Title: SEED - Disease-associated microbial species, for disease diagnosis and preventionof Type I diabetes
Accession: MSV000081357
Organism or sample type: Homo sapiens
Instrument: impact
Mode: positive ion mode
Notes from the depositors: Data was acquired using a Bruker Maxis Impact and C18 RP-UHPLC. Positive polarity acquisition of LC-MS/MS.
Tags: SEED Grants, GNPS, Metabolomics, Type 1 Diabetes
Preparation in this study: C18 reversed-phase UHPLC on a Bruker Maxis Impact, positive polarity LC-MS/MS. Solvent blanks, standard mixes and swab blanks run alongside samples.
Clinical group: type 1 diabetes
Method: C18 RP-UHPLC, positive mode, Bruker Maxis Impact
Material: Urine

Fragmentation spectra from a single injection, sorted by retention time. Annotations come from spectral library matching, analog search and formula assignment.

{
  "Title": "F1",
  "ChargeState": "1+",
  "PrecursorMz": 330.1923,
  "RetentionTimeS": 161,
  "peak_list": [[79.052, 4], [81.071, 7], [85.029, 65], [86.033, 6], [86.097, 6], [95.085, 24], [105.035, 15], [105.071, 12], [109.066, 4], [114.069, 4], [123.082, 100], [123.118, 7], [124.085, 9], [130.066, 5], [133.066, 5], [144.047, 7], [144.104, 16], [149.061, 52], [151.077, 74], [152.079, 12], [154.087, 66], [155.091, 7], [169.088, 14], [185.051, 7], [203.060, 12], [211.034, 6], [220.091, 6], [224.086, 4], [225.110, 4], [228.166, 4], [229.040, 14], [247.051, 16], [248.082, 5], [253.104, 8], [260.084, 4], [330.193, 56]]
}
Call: [M+H]+ of CAR 9:2;O2, C16H27NO6 (rule-based lipid annotation).
Annotated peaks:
81.071: C6H9+
85.029: C4H5O2+
86.097: C5H12N+
95.085: C7H11+
105.035: C7H5O+
105.071: C8H9+
123.082: C8H11O+
123.118: C9H15+
130.066: C9H8N+
133.066: C9H9O+
144.047: C9H6NO+
144.104: C7H14NO2+
149.061: C9H9O2+
151.077: C9H11O2+
154.087: C8H12NO2+
169.088: C9H13O3+
330.193: C16H28NO6+ precursor

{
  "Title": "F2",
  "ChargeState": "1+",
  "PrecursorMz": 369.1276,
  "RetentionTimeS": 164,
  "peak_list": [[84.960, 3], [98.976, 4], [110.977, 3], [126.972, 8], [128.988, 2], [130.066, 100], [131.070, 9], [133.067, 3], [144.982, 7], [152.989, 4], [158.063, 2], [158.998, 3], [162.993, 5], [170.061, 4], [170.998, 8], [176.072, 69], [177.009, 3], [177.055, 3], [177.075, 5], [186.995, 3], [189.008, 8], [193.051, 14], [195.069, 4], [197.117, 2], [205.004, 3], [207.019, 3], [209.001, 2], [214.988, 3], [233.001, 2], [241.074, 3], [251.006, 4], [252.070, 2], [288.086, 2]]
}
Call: C16H21N2O8+; most likely C16H17NO8 as [M+NH4]+. No structure assigned.
Possible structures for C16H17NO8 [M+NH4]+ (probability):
O=C(O)Cc1cn(C2OC(C(=O)O)C(O)C(O)C2O)c2ccccc12 (in silico) 0.13
Indolylacetylglucuronide, O=C(Cc1c[nH]c2ccccc12)OC1OC(C(=O)O)C(O)C(O)C1O 0.05
none of these 0.82
Annotated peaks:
130.066: C9H8N+
176.072: C10H10NO2+
193.051: C10H9O4+

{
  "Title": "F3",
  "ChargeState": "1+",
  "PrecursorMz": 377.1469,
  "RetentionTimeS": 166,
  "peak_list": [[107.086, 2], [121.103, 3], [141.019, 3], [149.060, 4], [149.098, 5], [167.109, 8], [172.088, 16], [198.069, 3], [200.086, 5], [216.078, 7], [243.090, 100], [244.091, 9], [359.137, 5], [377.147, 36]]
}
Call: C17H20N4O6, [M+H]+: Riboflavin or an isomer (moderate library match). c1c(C)c(C)cc2c1nc1c(=O)[nH]c(=O)nc-1n2CC(O)C(O)C(O)CO.
Annotated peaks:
172.088: C10H10N3+
198.069: C11H8N3O+
359.137: C17H19N4O5+ (loss of H2O)
377.147: C17H21N4O6+ precursor

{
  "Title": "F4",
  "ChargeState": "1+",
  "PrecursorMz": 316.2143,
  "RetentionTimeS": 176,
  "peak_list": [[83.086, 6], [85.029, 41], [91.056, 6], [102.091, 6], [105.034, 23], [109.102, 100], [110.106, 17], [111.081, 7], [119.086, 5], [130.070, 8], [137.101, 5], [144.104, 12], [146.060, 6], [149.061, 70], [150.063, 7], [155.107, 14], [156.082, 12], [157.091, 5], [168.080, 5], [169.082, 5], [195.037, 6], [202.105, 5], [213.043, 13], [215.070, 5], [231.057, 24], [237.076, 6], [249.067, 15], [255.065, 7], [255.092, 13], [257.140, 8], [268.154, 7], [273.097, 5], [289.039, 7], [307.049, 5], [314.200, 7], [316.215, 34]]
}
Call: Level 3: CAR 9:1;O | C16H29NO5 | [M+H]+. Only the carbons, unsaturation and extra oxygens of the chain are known.
Annotated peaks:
83.086: C6H11+
85.029: C4H5O2+
91.056: C7H7+
102.091: C5H12NO+
105.034: C7H5O+
109.102: C8H13+
111.081: C7H11O+
119.086: C9H11+
144.104: C7H14NO2+
146.060: C9H8NO+
149.061: C9H9O2+
155.107: C9H15O2+
156.082: C11H10N+
257.140: C13H21O5+ (loss of C3H9N)
268.154: C14H22NO4+ (loss of C2H8O)
316.215: C16H30NO5+ precursor

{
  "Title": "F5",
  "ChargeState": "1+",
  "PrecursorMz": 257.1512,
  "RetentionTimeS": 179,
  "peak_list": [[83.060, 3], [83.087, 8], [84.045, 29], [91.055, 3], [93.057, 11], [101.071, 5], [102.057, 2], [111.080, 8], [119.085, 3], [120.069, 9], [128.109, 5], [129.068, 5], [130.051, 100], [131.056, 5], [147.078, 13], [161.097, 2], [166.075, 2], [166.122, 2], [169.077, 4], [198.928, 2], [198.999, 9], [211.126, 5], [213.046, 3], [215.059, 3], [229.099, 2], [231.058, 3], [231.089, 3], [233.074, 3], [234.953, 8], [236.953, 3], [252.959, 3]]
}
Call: C12H21N2O4+; most likely C12H20N2O4 as [M+H]+. No structure assigned. Likely class: Carboxylic acids and derivatives.
Possible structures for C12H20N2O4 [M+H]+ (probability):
N(2)-[(2E)-3-methylhex-2-enoyl]-glutamine, CCCC(C)=CC(=O)NC(CCC(N)=O)C(=O)O 0.15
5-amino-2-(hept-2-enoylamino)-5-oxopentanoic acid, CCCCC=CC(=O)NC(CCC(N)=O)C(=O)O (in silico) 0.14
none of these 0.71
Annotated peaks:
83.087: C6H11+
84.045: C4H6NO+
101.071: C4H9N2O+
111.080: C7H11O+
128.109: C7H14NO+
129.068: C5H9N2O2+
130.051: C5H8NO3+
147.078: C5H11N2O3+

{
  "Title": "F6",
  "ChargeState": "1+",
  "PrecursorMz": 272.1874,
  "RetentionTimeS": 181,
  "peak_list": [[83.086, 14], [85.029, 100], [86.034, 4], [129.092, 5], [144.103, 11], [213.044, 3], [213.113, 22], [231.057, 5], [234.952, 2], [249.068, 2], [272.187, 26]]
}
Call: CAR 7:1, C14H25NO4, [M+H]+; acylcarnitine by its class-specific fragments.
Annotated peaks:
83.086: C6H11+
85.029: C4H5O2+
129.092: C7H13O2+
144.103: C7H14NO2+
213.113: C11H17O4+ (loss of C3H9N)
272.187: C14H26NO4+ precursor

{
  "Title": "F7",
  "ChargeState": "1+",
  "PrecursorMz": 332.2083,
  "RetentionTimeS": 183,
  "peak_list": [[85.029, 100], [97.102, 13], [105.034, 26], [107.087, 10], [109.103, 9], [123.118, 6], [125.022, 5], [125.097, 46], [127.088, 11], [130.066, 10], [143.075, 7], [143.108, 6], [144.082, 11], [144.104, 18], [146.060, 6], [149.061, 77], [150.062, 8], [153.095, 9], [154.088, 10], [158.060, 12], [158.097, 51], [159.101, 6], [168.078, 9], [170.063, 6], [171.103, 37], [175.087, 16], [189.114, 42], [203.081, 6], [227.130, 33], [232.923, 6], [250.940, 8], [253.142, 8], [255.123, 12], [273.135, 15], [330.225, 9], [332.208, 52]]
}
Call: Level 3: CAR 9:1;O2 | C16H29NO6 | [M+H]+. The places of the oxygens and of any double bond are not determined.
Annotated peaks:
85.029: C4H5O2+
97.102: C7H13+
105.034: C7H5O+
107.087: C8H11+
109.103: C8H13+
123.118: C9H15+
125.097: C8H13O+
130.066: C9H8N+
143.108: C8H15O2+
144.082: C10H10N+
144.104: C7H14NO2+
146.060: C9H8NO+
149.061: C9H9O2+
154.088: C8H12NO2+
158.060: C10H8NO+
158.097: C11H12N+
170.063: C11H8NO+
171.103: C9H15O3+
189.114: C9H17O4+
227.130: C12H19O4+
255.123: C13H19O5+ (loss of C3H11NO)
273.135: C13H21O6+ (loss of C3H9N)
332.208: C16H30NO6+ precursor

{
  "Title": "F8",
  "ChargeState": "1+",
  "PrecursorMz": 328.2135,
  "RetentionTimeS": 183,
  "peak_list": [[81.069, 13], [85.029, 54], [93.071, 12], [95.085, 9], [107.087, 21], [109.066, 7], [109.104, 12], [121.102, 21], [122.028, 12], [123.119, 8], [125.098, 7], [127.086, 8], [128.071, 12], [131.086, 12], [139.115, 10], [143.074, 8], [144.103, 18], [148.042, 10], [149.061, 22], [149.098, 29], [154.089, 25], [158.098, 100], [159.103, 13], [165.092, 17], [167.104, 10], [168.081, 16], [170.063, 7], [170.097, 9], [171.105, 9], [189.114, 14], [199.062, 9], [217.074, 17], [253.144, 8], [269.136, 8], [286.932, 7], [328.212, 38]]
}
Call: CAR 10:2;O, C17H29NO5, [M+H]+; acylcarnitine by its class-specific fragments. Only the carbons, unsaturation and extra oxygens of the chain are known.
Annotated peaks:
81.069: C6H9+
85.029: C4H5O2+
93.071: C7H9+
95.085: C7H11+
107.087: C8H11+
109.066: C7H9O+
109.104: C8H13+
121.102: C9H13+
123.119: C9H15+
125.098: C8H13O+
128.071: C6H10NO2+
131.086: C10H11+
139.115: C9H15O+
144.103: C7H14NO2+
148.042: C8H6NO2+
149.061: C9H9O2+
149.098: C10H13O+
154.089: C8H12NO2+
158.098: C11H12N+
165.092: C10H13O2+
168.081: C12H10N+
170.097: C12H12N+
189.114: C9H17O4+
199.062: C9H11O5+
253.144: C14H21O4+ (loss of C3H9NO)
328.212: C17H30NO5+ precursor

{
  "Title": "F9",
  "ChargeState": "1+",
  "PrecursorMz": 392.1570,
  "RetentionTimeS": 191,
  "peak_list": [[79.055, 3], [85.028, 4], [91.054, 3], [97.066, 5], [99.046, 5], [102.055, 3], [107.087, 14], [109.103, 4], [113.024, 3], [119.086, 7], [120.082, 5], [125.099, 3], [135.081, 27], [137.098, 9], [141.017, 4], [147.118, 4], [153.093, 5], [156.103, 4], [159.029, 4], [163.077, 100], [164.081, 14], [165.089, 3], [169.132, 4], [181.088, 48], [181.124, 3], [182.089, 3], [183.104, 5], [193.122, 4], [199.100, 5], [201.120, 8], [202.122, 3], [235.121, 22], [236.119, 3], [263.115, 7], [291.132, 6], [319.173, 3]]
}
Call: C16H26NO10+; most likely C16H22O10 as [M+NH4]+. No structure assigned.
Annotated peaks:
85.028: C4H5O2+
97.066: C6H9O+
99.046: C5H7O2+
107.087: C8H11+
109.103: C8H13+
119.086: C9H11+
135.081: C9H11O+
137.098: C9H13O+
147.118: C11H15+
153.093: C9H13O2+
163.077: C10H11O2+
181.088: C10H13O3+
183.104: C10H15O3+
235.121: C10H19O6+
263.115: C11H19O7+

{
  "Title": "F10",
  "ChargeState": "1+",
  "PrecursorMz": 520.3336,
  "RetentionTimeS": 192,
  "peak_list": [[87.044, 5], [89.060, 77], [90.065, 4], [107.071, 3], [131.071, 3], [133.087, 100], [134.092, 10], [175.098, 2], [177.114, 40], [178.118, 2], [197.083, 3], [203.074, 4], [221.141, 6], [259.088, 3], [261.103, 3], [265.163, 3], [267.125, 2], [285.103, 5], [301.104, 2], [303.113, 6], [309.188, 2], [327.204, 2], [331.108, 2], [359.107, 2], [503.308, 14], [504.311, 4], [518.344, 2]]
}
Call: Formula C22H46O12, ion [M+NH4]+. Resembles undecaethylene glycol (OCCOCCOCCOCCOCCOCCOCCOCCOCCOCCOCCO) but not peak for peak; possibly an isomer.
Annotated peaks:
87.044: C4H7O2+
89.060: C4H9O2+
131.071: C6H11O3+
133.087: C6H13O3+
175.098: C8H15O4+
177.114: C8H17O4+
221.141: C10H21O5+
503.308: C22H47O12+ (loss of NH3)

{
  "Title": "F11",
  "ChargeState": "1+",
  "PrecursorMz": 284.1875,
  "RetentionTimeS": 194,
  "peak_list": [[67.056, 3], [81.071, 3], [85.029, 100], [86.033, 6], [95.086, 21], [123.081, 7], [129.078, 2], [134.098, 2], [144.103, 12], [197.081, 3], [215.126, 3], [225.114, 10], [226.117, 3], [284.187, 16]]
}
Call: Fragments are those of a acylcarnitine. Mass fits CAR 8:2, C15H25NO4, as [M+H]+.
Annotated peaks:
85.029: C4H5O2+
95.086: C7H11+
123.081: C8H11O+
144.103: C7H14NO2+
225.114: C12H17O4+ (loss of C3H9N)
284.187: C15H26NO4+ precursor

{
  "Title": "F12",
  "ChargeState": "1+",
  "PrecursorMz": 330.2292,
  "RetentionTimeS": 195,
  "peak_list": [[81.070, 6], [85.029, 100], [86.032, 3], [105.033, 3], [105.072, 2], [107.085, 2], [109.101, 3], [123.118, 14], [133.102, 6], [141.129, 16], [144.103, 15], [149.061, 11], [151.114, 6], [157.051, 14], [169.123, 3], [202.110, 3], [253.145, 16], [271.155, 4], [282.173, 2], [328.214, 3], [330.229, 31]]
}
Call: Level 3: CAR 10:1;O | C17H31NO5 | [M+H]+. Only the carbons, unsaturation and extra oxygens of the chain are known.
Annotated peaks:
81.070: C6H9+
85.029: C4H5O2+
123.118: C9H15+
133.102: C10H13+
141.129: C9H17O+
144.103: C7H14NO2+
149.061: C9H9O2+
151.114: C10H15O+
157.051: C7H9O4+
253.145: C14H21O4+ (loss of C3H11NO)
271.155: C14H23O5+ (loss of C3H9N)
330.229: C17H32NO5+ precursor

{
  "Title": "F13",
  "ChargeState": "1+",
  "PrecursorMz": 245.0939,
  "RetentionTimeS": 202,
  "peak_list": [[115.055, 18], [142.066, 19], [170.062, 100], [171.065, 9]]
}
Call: C13H13N2O3+; most likely C13H12N2O3 as [M+H]+. No structure assigned.
Possible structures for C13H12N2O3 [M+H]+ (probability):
Indolyl-3-acryloylglycine, O=C(O)CNC(=O)C=Cc1c[nH]c2ccccc12 0.30
2-[3-(1H-indol-2-yl)prop-2-enoylamino]acetic acid, O=C(O)CNC(=O)C=Cc1cc2ccccc2[nH]1 0.18
none of these 0.52
Annotated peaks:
115.055: C9H7+
142.066: C10H8N+
170.062: C11H8NO+ (loss of C2H5NO2)

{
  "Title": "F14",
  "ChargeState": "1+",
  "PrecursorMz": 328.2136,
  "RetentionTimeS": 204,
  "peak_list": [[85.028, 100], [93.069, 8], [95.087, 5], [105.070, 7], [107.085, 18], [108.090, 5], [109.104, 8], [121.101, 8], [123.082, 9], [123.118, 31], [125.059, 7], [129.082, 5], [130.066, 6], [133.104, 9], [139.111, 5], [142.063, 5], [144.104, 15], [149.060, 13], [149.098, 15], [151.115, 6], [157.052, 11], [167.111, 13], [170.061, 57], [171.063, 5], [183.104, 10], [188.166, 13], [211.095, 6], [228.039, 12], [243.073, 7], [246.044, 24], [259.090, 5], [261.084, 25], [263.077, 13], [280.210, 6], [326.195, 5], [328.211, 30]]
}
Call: Lipid: CAR 10:2;O (C17H29NO5, [M+H]+).
Annotated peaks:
85.028: C4H5O2+
93.069: C7H9+
95.087: C7H11+
105.070: C8H9+
107.085: C8H11+
109.104: C8H13+
121.101: C9H13+
123.082: C8H11O+
123.118: C9H15+
125.059: C7H9O2+
130.066: C9H8N+
144.104: C7H14NO2+
149.060: C9H9O2+
149.098: C10H13O+
157.052: C7H9O4+
170.061: C11H8NO+
183.104: C10H15O3+
188.166: C10H22NO2+
328.211: C17H30NO5+ precursor

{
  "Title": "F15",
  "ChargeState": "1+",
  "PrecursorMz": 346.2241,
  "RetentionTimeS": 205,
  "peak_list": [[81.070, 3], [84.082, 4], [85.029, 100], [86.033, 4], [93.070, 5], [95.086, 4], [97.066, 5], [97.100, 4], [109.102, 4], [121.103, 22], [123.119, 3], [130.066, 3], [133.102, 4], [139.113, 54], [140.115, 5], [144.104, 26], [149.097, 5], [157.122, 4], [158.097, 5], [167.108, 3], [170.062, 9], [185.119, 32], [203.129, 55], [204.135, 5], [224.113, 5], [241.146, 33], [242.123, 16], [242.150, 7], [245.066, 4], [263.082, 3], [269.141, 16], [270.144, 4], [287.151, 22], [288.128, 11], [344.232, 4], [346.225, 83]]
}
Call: [M+H]+ of CAR 10:1;O2, C17H31NO6 (rule-based lipid annotation).
Annotated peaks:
85.029: C4H5O2+
93.070: C7H9+
97.066: C6H9O+
121.103: C9H13+
139.113: C9H15O+
144.104: C7H14NO2+
149.097: C10H13O+
157.122: C9H17O2+
158.097: C11H12N+
170.062: C11H8NO+
185.119: C10H17O3+
203.129: C10H19O4+
224.113: C8H18NO6+
241.146: C13H21O4+
269.141: C14H21O5+ (loss of C3H11NO)
287.151: C14H23O6+ (loss of C3H9N)
346.225: C17H32NO6+ precursor

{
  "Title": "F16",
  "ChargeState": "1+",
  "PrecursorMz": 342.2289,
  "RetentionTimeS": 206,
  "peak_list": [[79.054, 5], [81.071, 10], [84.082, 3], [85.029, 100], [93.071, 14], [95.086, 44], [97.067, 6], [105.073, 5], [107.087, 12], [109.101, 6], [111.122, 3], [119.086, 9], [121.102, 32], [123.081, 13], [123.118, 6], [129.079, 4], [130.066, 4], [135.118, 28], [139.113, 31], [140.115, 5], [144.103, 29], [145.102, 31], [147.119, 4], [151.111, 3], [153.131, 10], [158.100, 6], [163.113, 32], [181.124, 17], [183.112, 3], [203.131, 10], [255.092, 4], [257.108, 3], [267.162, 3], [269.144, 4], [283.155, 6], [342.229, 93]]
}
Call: [M+H]+ of CAR 11:2;O, C18H31NO5 (rule-based lipid annotation).
Annotated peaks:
79.054: C6H7+
81.071: C6H9+
85.029: C4H5O2+
93.071: C7H9+
95.086: C7H11+
97.067: C6H9O+
107.087: C8H11+
109.101: C8H13+
119.086: C9H11+
121.102: C9H13+
123.081: C8H11O+
123.118: C9H15+
130.066: C9H8N+
135.118: C10H15+
139.113: C9H15O+
144.103: C7H14NO2+
145.102: C11H13+
163.113: C11H15O+
181.124: C11H17O2+
203.131: C10H19O4+
283.155: C15H23O5+ (loss of C3H9N)
342.229: C18H32NO5+ precursor

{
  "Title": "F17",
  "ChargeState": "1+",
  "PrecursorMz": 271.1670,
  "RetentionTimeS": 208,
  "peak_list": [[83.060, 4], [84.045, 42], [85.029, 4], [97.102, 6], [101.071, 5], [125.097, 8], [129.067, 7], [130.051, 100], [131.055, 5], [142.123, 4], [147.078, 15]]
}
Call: C13H23N2O4+; most likely C13H22N2O4 as [M+H]+. No structure assigned.
Annotated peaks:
84.045: C4H6NO+
85.029: C4H5O2+
97.102: C7H13+
101.071: C4H9N2O+
125.097: C8H13O+
129.067: C5H9N2O2+
130.051: C5H8NO3+
147.078: C5H11N2O3+

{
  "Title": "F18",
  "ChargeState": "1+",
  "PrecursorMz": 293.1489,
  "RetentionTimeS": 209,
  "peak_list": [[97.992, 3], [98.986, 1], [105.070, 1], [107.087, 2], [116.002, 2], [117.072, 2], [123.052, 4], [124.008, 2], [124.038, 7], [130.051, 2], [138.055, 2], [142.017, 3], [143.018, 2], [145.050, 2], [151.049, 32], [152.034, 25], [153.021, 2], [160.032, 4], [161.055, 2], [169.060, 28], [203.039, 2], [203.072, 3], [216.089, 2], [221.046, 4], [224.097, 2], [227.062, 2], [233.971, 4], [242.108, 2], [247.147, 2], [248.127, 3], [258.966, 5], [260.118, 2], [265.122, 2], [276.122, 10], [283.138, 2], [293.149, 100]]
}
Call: The ion is C13H22N2NaO4+. Likely class: Carboxylic acids and derivatives.
Annotated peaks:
105.070: C8H9+
107.087: C8H11+
117.072: C9H9+
123.052: C4H8N2NaO+
124.038: C4H7NNaO2+
130.051: C5H8NO3+
151.049: C5H8N2NaO2+
153.021: C7H5O4+
161.055: C3H10N2NaO4+
169.060: C5H10N2NaO3+
248.127: C12H19NNaO3+ (loss of CH3NO)
276.122: C13H19NNaO4+ (loss of NH3)
293.149: C13H22N2NaO4+ precursor
